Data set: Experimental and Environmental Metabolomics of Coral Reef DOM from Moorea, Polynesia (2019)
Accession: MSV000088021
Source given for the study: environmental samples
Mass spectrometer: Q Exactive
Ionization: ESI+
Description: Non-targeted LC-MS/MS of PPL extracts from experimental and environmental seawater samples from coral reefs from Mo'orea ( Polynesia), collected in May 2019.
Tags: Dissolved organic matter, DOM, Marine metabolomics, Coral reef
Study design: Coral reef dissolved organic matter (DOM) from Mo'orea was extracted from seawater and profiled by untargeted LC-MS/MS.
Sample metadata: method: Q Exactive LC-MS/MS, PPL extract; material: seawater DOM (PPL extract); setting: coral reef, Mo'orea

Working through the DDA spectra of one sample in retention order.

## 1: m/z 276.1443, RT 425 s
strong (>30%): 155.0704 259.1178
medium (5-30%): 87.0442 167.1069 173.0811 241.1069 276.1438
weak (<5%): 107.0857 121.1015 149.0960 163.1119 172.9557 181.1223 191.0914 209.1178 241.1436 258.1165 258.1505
The ion is C12H22NO6+. (p = 1.00).
Peaks: 276.1438 C12H22NO6+ (precursor) | 259.1178 C12H19O6+ loss of NH3 | 241.1069 C12H17O5+ loss of H2O + NH3 | 173.0811 C8H13O4+ | 167.1069 C10H15O2+ | 155.0704 C8H11O3+ | 87.0442 C4H7O2+

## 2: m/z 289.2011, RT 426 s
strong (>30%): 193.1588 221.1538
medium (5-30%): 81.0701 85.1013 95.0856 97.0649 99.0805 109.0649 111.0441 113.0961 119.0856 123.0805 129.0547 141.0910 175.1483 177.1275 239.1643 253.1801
C15H29O5+; most likely C15H28O5 as [M+H]+. No structure assigned. (p = 1.00).
Peaks: 253.1801 C15H25O3+ loss of 2 H2O | 239.1643 C14H23O3+ loss of CH6O2 | 221.1538 C14H21O2+ loss of CH8O3 | 193.1588 C13H21O+ loss of C2H8O4 | 177.1275 C12H17O+ | 175.1483 C13H19+ | 141.0910 C8H13O2+ | 129.0547 C6H9O3+ | 123.0805 C8H11O+ | 119.0856 C9H11+ | 113.0961 C7H13O+ | 111.0441 C6H7O2+ | 109.0649 C7H9O+ | 99.0805 C6H11O+ | 97.0649 C6H9O+ | 95.0856 C7H11+ | 85.1013 C6H13+ | 81.0701 C6H9+

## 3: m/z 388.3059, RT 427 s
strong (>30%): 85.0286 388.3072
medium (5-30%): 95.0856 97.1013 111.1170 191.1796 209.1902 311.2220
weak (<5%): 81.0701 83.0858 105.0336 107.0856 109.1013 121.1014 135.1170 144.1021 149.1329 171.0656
Lipid: CAR 14:0;O (C21H41NO5, [M+H]+). Only the carbons, unsaturation and extra oxygens of the chain are known.
Peaks: 388.3072 C21H42NO5+ (precursor) | 311.2220 C18H31O4+ loss of C3H11NO | 209.1902 C14H25O+ | 191.1796 C14H23+ | 144.1021 C7H14NO2+ | 135.1170 C10H15+ | 121.1014 C9H13+ | 111.1170 C8H15+ | 109.1013 C8H13+ | 97.1013 C7H13+ | 95.0856 C7H11+ | 85.0286 C4H5O2+ | 83.0858 C6H11+
